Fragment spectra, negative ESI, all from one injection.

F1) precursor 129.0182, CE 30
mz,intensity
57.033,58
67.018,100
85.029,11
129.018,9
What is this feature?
The ion is C5H5O4-. Estimated probability 1.00. It comes off at 370 s.
Peak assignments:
- 57.033 C3H5O- (loss of C2O3)
- 67.018 C4H3O- (loss of CH2O3)
- 85.029 C4H5O2- (loss of CO2)
- 129.018 precursor

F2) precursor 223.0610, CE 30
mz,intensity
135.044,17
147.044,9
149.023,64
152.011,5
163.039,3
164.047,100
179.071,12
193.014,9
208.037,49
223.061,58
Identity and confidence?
Sinapic acid, C11H12O5, [M-H]-, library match (level 2). SMILES COc1cc(C=CC(=O)O)cc(OC)c1O. Class: Phenylpropanoids and polyketides > Cinnamic acids and derivatives. It comes off at 375 s.
Peak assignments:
- 135.044 C8H7O2- (loss of C3H4O3)
- 149.023 C8H5O3- (loss of C3H6O2)
- 163.039 C9H7O3- coumarate
- 179.071 C10H11O3- (loss of CO2)
- 193.014 C9H5O5- (loss of C2H6)
- 223.061 precursor

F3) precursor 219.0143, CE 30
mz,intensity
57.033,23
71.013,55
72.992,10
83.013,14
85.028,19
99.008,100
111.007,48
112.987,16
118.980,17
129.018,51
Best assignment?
The ion is C7H7O8-. Estimated probability 0.99. It comes off at 370 s.
Peak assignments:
- 57.033 C3H5O-
- 71.013 C3H3O2-
- 72.992 C2HO3-
- 83.013 C4H3O2-
- 85.028 C4H5O2-
- 99.008 C4H3O3-
- 111.007 C5H3O3-
- 112.987 C4HO4-
- 129.018 C5H5O4- (loss of C2H2O4)

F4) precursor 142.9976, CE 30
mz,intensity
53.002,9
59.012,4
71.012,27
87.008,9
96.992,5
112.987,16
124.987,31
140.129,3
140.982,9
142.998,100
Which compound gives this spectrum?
The ion is C5H3O5-. Estimated probability 1.00. It comes off at 371 s.
Peak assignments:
- 53.002 C3HO- (loss of C2H2O4)
- 59.012 C2H3O2- (loss of C3O3)
- 71.012 C3H3O2- (loss of C2O3)
- 87.008 C3H3O3- (loss of C2O2)
- 96.992 C4HO3- (loss of CH2O2)
- 112.987 C4HO4- (loss of CH2O)
- 142.998 precursor

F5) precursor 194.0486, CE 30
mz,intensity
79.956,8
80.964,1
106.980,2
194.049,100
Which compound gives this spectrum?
[M-H]- of C6H13NO4S: MES, O=S(=O)(O)CCN1CCOCC1. Estimated probability 0.91. It comes off at 371 s.
Possible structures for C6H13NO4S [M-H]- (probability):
- MES, O=S(=O)(O)CCN1CCOCC1, p=0.91
- other, p=0.09
Peak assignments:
- 80.964 HO3S-
- 106.980 C2H3O3S- (loss of C4H9NO)
- 194.049 precursor

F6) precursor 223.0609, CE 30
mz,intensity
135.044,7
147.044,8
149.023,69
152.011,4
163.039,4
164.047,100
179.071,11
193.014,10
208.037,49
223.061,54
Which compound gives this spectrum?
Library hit: Sinapic acid; C11H12O5; [M-H]-; COc1cc(C=CC(=O)O)cc(OC)c1O. It comes off at 372 s.
Peak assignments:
- 135.044 C8H7O2- (loss of C3H4O3)
- 149.023 C8H5O3- (loss of C3H6O2)
- 163.039 C9H7O3- coumarate
- 179.071 C10H11O3- (loss of CO2)
- 193.014 C9H5O5- (loss of C2H6)
- 223.061 precursor

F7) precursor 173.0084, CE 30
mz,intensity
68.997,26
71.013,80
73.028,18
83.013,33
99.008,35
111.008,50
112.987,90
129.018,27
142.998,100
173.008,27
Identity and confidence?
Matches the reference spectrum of Dehydroascorbic acid. Formula C6H6O6, ion [M-H]-, structure O=C1OC(C(O)CO)C(=O)C1=O. Class: Lactones. It comes off at 372 s.
Peak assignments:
- 68.997 C3HO2-
- 71.013 C3H3O2-
- 73.028 C3H5O2- (loss of C3O4)
- 83.013 C4H3O2- (loss of C2H2O4)
- 99.008 C4H3O3- (loss of C2H2O3)
- 111.008 C5H3O3- (loss of CH2O3)
- 112.987 C4HO4- (*C1OC(=O)C(=O)C1=O)
- 129.018 C5H5O4- (loss of CO2)
- 142.998 C5H3O5- (loss of CH2O)
- 173.008 precursor

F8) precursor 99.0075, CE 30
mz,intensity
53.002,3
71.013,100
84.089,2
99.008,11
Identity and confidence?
The ion is C4H3O3-. Estimated probability 0.91. It comes off at 371 s.
Peak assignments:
- 71.013 C3H3O2- (loss of CO)
- 99.008 precursor

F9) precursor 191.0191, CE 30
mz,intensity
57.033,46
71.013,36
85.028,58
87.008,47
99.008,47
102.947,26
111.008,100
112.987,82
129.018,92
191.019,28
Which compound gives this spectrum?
The ion is C6H7O7-. Estimated probability 0.96. It comes off at 372 s.
Peak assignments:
- 57.033 C3H5O-
- 71.013 C3H3O2-
- 85.028 C4H5O2-
- 87.008 C3H3O3-
- 99.008 C4H3O3- (loss of C2H4O4)
- 111.008 C5H3O3- (loss of CH4O4)
- 112.987 C4HO4- (loss of C2H6O3)
- 129.018 C5H5O4- (loss of CH2O3)
- 191.019 precursor

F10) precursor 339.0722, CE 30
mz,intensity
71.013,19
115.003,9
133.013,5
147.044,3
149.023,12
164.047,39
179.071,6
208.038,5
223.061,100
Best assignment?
C15H16O9, seen as [M-H]-. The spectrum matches Sinapoyl malate, C(C(=O)O)C(OC(=O)C=Cc1cc(OC)c(O)c(OC)c1)C(=O)O (MSI level 2). A positional isomer or stereoisomer could give the same spectrum. Belongs to Phenylpropanoids and polyketides > Cinnamic acids and derivatives. It comes off at 369 s.
Peak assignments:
- 71.013 C3H3O2-
- 115.003 C4H3O4- (*C(CC(=O)O)C(=O)O)
- 133.013 C4H5O5- (*OC(CC(=O)O)C(=O)O)
- 147.044 C9H7O2-
- 149.023 C8H5O3-
- 179.071 C10H11O3- (*C=Cc1cc(OC)c(O)c(OC)c1)
- 223.061 C11H11O5- (*OC(=O)C=Cc1cc(OC)c(O)c(OC)c1)

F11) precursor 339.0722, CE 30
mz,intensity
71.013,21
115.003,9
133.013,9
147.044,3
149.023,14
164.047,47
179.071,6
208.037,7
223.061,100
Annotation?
[M-H]- of Sinapoyl malate (C15H16O9); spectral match. COc1cc(C=CC(=O)OC(CC(=O)O)C(=O)O)cc(OC)c1O. It comes off at 376 s.
Peak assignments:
- 71.013 C3H3O2-
- 115.003 C4H3O4- (*C(CC(=O)O)C(=O)O)
- 133.013 C4H5O5- (*OC(CC(=O)O)C(=O)O)
- 147.044 C9H7O2-
- 149.023 C8H5O3-
- 179.071 C10H11O3- (*C=Cc1cc(OC)c(O)c(OC)c1)
- 223.061 C11H11O5- (*OC(=O)C=Cc1cc(OC)c(O)c(OC)c1)

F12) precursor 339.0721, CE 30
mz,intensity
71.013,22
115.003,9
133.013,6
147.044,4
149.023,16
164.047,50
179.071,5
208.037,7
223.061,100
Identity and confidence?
Neutral formula C15H16O9 ([M-H]-); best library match Sinapoyl malate, SMILES COc1cc(C=CC(=O)OC(CC(=O)O)C(=O)O)cc(OC)c1O. Belongs to Phenylpropanoids and polyketides > Cinnamic acids and derivatives. It comes off at 372 s.
Peak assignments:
- 71.013 C3H3O2-
- 115.003 C4H3O4- (*C(CC(=O)O)C(=O)O)
- 133.013 C4H5O5- (*OC(CC(=O)O)C(=O)O)
- 147.044 C9H7O2-
- 149.023 C8H5O3-
- 179.071 C10H11O3- (*C=Cc1cc(OC)c(O)c(OC)c1)
- 223.061 C11H11O5- (*OC(=O)C=Cc1cc(OC)c(O)c(OC)c1)

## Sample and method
Species: Arabidopsis thaliana
Acquired on: Thermo Q Exactive HF hybrid Orbitrap
Material: plant tissue
Method: HILIC amide, negative mode
Project: Arabidopsis Nit1 knockout metabolomics
